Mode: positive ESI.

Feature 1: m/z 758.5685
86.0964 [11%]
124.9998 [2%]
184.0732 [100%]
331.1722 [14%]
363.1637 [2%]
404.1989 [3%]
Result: phosphatidylcholine; PC 34:2; C42H80NO8P; [M+H]+. Elutes at 7.3 min.
Peak formulas, by exact mass: 86.0964 = C5H12N+; 184.0732 = C5H15NO4P+

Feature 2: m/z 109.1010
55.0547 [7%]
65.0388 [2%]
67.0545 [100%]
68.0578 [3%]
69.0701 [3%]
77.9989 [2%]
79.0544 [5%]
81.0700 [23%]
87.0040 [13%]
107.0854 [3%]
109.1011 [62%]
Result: The ion is C8H13+. (p = 1.00). Elutes at 7.3 min.
Peak formulas, by exact mass: 55.0547 = C4H7+ (C4H6 lost); 67.0545 = C5H7+ (C3H6 lost); 79.0544 = C6H7+ (C2H6 lost); 81.0700 = C6H9+ (C2H4 lost); 109.1011 = precursor

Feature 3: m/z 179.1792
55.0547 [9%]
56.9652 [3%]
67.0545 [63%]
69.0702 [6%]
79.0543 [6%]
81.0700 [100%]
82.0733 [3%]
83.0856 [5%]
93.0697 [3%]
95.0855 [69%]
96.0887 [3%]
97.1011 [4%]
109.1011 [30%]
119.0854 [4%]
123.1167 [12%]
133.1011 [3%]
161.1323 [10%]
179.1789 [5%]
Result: The ion is C13H23+. (p = 1.00). Elutes at 7.3 min.
Peak formulas, by exact mass: 55.0547 = C4H7+; 67.0545 = C5H7+; 69.0702 = C5H9+; 79.0543 = C6H7+; 81.0700 = C6H9+ (C7H14 lost); 83.0856 = C6H11+ (C7H12 lost); 95.0855 = C7H11+ (C6H12 lost); 97.1011 = C7H13+ (C6H10 lost); 109.1011 = C8H13+ (C5H10 lost); 123.1167 = C9H15+ (C4H8 lost); 179.1789 = precursor

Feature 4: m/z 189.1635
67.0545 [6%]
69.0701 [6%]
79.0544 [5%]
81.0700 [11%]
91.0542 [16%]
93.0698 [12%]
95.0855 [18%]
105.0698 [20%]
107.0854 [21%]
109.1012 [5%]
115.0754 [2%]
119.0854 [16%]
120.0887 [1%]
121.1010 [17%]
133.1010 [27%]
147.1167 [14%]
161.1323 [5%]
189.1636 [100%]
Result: The ion is C14H21+. (p = 1.00). Elutes at 7.3 min.
Peak formulas, by exact mass: 67.0545 = C5H7+; 69.0701 = C5H9+; 79.0544 = C6H7+; 81.0700 = C6H9+; 91.0542 = C7H7+ (C7H14 lost); 93.0698 = C7H9+ (C7H12 lost); 95.0855 = C7H11+ (C7H10 lost); 105.0698 = C8H9+ (C6H12 lost); 107.0854 = C8H11+ (C6H10 lost); 109.1012 = C8H13+ (C6H8 lost); 119.0854 = C9H11+ (C5H10 lost); 121.1010 = C9H13+ (C5H8 lost); 133.1010 = C10H13+ (C4H8 lost); 147.1167 = C11H15+ (C3H6 lost); 161.1323 = C12H17+ (C2H4 lost); 189.1636 = precursor

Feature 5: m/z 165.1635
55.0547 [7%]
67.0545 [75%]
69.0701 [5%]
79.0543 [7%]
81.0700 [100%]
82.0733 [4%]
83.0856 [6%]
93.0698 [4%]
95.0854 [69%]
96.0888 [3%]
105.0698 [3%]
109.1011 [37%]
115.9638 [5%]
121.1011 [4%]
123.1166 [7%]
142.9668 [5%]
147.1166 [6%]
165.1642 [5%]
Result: The ion is C12H21+. (p = 1.00). Elutes at 7.3 min.
Peak formulas, by exact mass: 55.0547 = C4H7+; 67.0545 = C5H7+ (C7H14 lost); 69.0701 = C5H9+ (C7H12 lost); 79.0543 = C6H7+ (C6H14 lost); 81.0700 = C6H9+ (C6H12 lost); 83.0856 = C6H11+ (C6H10 lost); 93.0698 = C7H9+ (C5H12 lost); 95.0854 = C7H11+ (C5H10 lost); 109.1011 = C8H13+ (C4H8 lost); 123.1166 = C9H15+ (C3H6 lost); 165.1642 = precursor

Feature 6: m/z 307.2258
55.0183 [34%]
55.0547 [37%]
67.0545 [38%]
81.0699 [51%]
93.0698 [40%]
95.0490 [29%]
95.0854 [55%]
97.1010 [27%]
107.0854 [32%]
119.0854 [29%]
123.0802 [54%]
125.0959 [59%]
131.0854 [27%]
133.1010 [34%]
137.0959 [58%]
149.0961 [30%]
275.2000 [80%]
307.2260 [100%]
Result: The ion is C19H31O3+. (p = 1.00). Elutes at 7.3 min.
Peak formulas, by exact mass: 55.0183 = C3H3O+; 55.0547 = C4H7+; 67.0545 = C5H7+; 81.0699 = C6H9+; 93.0698 = C7H9+; 95.0490 = C6H7O+; 95.0854 = C7H11+; 97.1010 = C7H13+; 107.0854 = C8H11+; 119.0854 = C9H11+; 123.0802 = C8H11O+; 125.0959 = C8H13O+; 131.0854 = C10H11+; 133.1010 = C10H13+; 137.0959 = C9H13O+; 149.0961 = C10H13O+; 275.2000 = C18H27O2+ (CH4O lost); 307.2260 = precursor

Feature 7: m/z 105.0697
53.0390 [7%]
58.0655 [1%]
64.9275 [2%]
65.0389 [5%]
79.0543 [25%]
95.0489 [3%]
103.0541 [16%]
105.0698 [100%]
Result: The ion is C8H9+. (p = 1.00). Elutes at 7.4 min.
Peak formulas, by exact mass: 53.0390 = C4H5+ (C4H4 lost); 65.0389 = C5H5+ (C3H4 lost); 79.0543 = C6H7+ (C2H2 lost); 105.0698 = precursor

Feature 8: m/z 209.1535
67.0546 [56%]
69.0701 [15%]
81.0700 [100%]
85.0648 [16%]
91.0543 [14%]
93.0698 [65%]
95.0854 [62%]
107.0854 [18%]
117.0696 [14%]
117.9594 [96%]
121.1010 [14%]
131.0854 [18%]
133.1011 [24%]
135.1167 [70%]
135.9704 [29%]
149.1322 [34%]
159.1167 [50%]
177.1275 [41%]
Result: The ion is C13H21O2+. Another ion of the same compound would help confirm this. (p = 0.96). Elutes at 7.4 min.
Peak formulas, by exact mass: 67.0546 = C5H7+; 69.0701 = C5H9+; 81.0700 = C6H9+; 85.0648 = C5H9O+; 91.0543 = C7H7+; 93.0698 = C7H9+; 95.0854 = C7H11+; 107.0854 = C8H11+; 121.1010 = C9H13+ (C4H8O2 lost); 131.0854 = C10H11+ (C3H10O2 lost); 133.1011 = C10H13+ (C3H8O2 lost); 135.1167 = C10H15+ (C3H6O2 lost); 149.1322 = C11H17+ (C2H4O2 lost); 159.1167 = C12H15+ (CH6O2 lost); 177.1275 = C12H17O+ (CH4O lost)

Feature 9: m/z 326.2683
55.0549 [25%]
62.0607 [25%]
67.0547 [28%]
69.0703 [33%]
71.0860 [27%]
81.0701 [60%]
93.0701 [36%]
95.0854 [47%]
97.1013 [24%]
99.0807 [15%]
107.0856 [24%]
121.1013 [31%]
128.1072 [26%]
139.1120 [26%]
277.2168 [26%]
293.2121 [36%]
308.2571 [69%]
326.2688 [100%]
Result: The ion is C19H36NO3+. (p = 0.98). Elutes at 7.4 min.
Peak formulas, by exact mass: 55.0549 = C4H7+; 62.0607 = C2H8NO+; 67.0547 = C5H7+; 69.0703 = C5H9+; 71.0860 = C5H11+; 81.0701 = C6H9+; 93.0701 = C7H9+; 95.0854 = C7H11+; 97.1013 = C7H13+; 99.0807 = C6H11O+; 107.0856 = C8H11+; 121.1013 = C9H13+; 128.1072 = C7H14NO+; 139.1120 = C9H15O+; 277.2168 = C18H29O2+ (CH7NO lost); 308.2571 = C19H34NO2+ (H2O lost); 326.2688 = precursor

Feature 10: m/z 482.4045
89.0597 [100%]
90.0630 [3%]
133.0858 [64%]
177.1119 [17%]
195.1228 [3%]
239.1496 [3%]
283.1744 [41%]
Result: C25H56NO7+; most likely C25H52O7 as [M+NH4]+. No structure assigned. (p = 0.93). Elutes at 7.4 min.
Peak formulas, by exact mass: 283.1744 = C12H27O7+
Possible structures for C25H52O7 [M+NH4]+ (probability): CCCCCCCCCCCCCOCCOCCOCCOCCOCCOCCO 0.28; CCCCCCCCCCCC(C)OCCOCCOCCOCCOCCOCCO (in silico) 0.06; not listed 0.66

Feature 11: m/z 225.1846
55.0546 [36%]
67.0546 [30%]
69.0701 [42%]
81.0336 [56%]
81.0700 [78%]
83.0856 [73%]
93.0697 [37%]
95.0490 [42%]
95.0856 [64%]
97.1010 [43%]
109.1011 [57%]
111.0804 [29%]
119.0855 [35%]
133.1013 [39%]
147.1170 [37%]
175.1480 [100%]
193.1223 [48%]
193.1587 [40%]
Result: The ion is C14H25O2+. Likely class: Fatty Acyls. (p = 0.98). Elutes at 7.4 min.
Peak formulas, by exact mass: 55.0546 = C4H7+; 67.0546 = C5H7+; 69.0701 = C5H9+; 81.0336 = C5H5O+; 81.0700 = C6H9+; 83.0856 = C6H11+; 93.0697 = C7H9+; 95.0490 = C6H7O+; 95.0856 = C7H11+; 97.1010 = C7H13+; 109.1011 = C8H13+; 111.0804 = C7H11O+; 119.0855 = C9H11+; 147.1170 = C11H15+ (C3H10O2 lost); 175.1480 = C13H19+ (CH6O2 lost); 193.1587 = C13H21O+ (CH4O lost)

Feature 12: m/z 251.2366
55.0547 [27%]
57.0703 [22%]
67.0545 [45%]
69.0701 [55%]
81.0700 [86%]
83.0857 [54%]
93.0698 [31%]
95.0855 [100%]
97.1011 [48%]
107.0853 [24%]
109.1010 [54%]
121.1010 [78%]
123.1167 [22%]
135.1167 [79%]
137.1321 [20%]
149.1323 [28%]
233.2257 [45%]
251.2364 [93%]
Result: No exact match. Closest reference: FA 18:1 ([M+H-H2O]+ 265.2526), shifted by -14.0157 (-CH2). That gives C17H31O+. Elutes at 7.4 min.
Peak formulas, by exact mass: 55.0547 = C4H7+; 57.0703 = C4H9+; 67.0545 = C5H7+; 69.0701 = C5H9+; 81.0700 = C6H9+; 83.0857 = C6H11+; 93.0698 = C7H9+; 95.0855 = C7H11+; 97.1011 = C7H13+; 107.0853 = C8H11+; 109.1010 = C8H13+; 121.1010 = C9H13+; 123.1167 = C9H15+; 135.1167 = C10H15+; 137.1321 = C10H17+; 149.1323 = C11H17+; 233.2257 = C17H29+ (H2O lost); 251.2364 = precursor

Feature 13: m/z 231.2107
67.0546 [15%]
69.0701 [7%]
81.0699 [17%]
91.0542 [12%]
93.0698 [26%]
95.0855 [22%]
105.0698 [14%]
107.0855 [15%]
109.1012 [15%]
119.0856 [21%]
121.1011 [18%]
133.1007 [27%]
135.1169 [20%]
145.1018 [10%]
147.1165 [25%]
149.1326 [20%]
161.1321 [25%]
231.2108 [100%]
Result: The ion is C17H27+. (p = 1.00). Elutes at 7.5 min.
Peak formulas, by exact mass: 67.0546 = C5H7+; 69.0701 = C5H9+; 81.0699 = C6H9+; 91.0542 = C7H7+; 93.0698 = C7H9+; 95.0855 = C7H11+; 105.0698 = C8H9+; 107.0855 = C8H11+; 109.1012 = C8H13+; 119.0856 = C9H11+; 121.1011 = C9H13+; 133.1007 = C10H13+ (C7H14 lost); 135.1169 = C10H15+ (C7H12 lost); 145.1018 = C11H13+ (C6H14 lost); 147.1165 = C11H15+ (C6H12 lost); 149.1326 = C11H17+ (C6H10 lost); 161.1321 = C12H17+ (C5H10 lost); 231.2108 = precursor

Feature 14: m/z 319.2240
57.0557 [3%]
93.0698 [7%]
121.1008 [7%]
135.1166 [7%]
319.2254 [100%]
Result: The ion is C18H32NaO3+. Another ion of the same compound would help confirm this. (p = 0.96). Elutes at 7.5 min.
Peak formulas, by exact mass: 93.0698 = C7H9+; 121.1008 = C9H13+; 135.1166 = C10H15+; 319.2254 = precursor

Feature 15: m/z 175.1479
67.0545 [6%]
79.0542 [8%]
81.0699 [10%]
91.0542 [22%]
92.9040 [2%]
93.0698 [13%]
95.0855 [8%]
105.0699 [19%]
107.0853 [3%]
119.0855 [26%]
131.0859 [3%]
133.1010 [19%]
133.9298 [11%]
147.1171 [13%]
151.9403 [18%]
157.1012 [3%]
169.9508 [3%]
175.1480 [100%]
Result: The ion is C13H19+. (p = 1.00). Elutes at 7.5 min.
Peak formulas, by exact mass: 67.0545 = C5H7+; 79.0542 = C6H7+ (C7H12 lost); 81.0699 = C6H9+ (C7H10 lost); 91.0542 = C7H7+ (C6H12 lost); 93.0698 = C7H9+ (C6H10 lost); 95.0855 = C7H11+ (C6H8 lost); 105.0699 = C8H9+ (C5H10 lost); 107.0853 = C8H11+ (C5H8 lost); 119.0855 = C9H11+ (C4H8 lost); 131.0859 = C10H11+ (C3H8 lost); 133.1010 = C10H13+ (C3H6 lost); 147.1171 = C11H15+ (C2H4 lost); 175.1480 = precursor

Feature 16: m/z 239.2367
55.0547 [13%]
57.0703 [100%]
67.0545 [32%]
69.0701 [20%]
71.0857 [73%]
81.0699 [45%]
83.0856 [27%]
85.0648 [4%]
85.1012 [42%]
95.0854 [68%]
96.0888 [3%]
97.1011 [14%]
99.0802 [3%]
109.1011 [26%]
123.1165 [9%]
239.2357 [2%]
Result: The ion is C16H31O+. (p = 1.00). Elutes at 7.6 min.
Peak formulas, by exact mass: 55.0547 = C4H7+; 57.0703 = C4H9+; 67.0545 = C5H7+; 69.0701 = C5H9+; 71.0857 = C5H11+; 81.0699 = C6H9+; 83.0856 = C6H11+; 85.1012 = C6H13+; 95.0854 = C7H11+; 97.1011 = C7H13+; 109.1011 = C8H13+; 123.1165 = C9H15+; 239.2357 = precursor

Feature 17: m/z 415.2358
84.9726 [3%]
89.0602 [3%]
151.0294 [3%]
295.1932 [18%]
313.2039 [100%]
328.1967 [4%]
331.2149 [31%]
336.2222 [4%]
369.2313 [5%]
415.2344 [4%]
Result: No annotation. Elutes at 7.6 min.

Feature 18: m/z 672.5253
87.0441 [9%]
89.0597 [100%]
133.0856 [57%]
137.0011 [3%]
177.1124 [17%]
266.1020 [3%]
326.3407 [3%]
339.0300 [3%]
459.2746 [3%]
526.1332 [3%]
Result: C34H74NO11+; most likely C34H70O11 as [M+NH4]+. No structure assigned. Likely class: Organooxygen compounds. (p = 0.91). Elutes at 7.6 min.
Peak formulas, by exact mass: 87.0441 = C4H7O2+; 89.0597 = C4H9O2+; 133.0856 = C6H13O3+; 177.1124 = C8H17O4+
Possible structures for C34H70O11 [M+NH4]+ (probability): CCCCCCCCCCCCCCOCCOCCOCCOCCOCCOCCOCCOCCOCCOCCO 0.28; CCCCCCCCCCCCC(C)OCCOCCOCCOCCOCCOCCOCCOCCOCCOCCO (in silico) 0.05; not listed 0.67

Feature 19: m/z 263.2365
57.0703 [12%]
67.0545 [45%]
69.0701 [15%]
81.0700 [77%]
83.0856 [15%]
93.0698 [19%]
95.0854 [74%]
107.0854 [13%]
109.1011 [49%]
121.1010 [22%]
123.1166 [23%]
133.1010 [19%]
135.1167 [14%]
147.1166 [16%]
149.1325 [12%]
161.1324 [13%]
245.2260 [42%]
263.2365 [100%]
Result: The ion is C18H31O+. (p = 1.00). Elutes at 7.6 min.
Peak formulas, by exact mass: 57.0703 = C4H9+; 67.0545 = C5H7+; 69.0701 = C5H9+; 81.0700 = C6H9+; 83.0856 = C6H11+; 93.0698 = C7H9+; 95.0854 = C7H11+; 107.0854 = C8H11+; 109.1011 = C8H13+; 121.1010 = C9H13+; 123.1166 = C9H15+; 133.1010 = C10H13+; 135.1167 = C10H15+; 147.1166 = C11H15+; 149.1325 = C11H17+; 161.1324 = C12H17+; 245.2260 = C18H29+ (H2O lost); 263.2365 = precursor

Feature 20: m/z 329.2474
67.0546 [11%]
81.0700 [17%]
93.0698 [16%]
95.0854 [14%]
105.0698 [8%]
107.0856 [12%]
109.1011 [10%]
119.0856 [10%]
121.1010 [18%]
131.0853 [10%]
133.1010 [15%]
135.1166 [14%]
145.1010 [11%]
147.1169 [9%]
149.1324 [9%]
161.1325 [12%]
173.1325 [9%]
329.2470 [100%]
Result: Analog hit: 2-Androstenone | CC12CCC3C(CCC4CC=CCC43C)C1CCC2=O | [M+H]+ | delta +56.0262 | +C3H4O. Formula C22H32O2, [M+H]+. The formula is firmer than the structure. Elutes at 7.7 min.
Peak formulas, by exact mass: 67.0546 = C5H7+; 81.0700 = C6H9+; 93.0698 = C7H9+; 95.0854 = C7H11+; 105.0698 = C8H9+; 107.0856 = C8H11+; 109.1011 = C8H13+; 119.0856 = C9H11+; 121.1010 = C9H13+; 131.0853 = C10H11+; 133.1010 = C10H13+; 135.1166 = C10H15+; 145.1010 = C11H13+; 147.1169 = C11H15+; 149.1324 = C11H17+; 161.1325 = C12H17+; 173.1325 = C13H17+; 329.2470 = precursor

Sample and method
Sample origin: Mus musculus
Mass spectrometer: Q Exactive
Method: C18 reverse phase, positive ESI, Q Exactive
Material: ovary
Sex: female
Extract: methanol-water (1:1)
Title: ABX 3D Mouse Plates 17-21
Tags: Antibiotics, mouse models
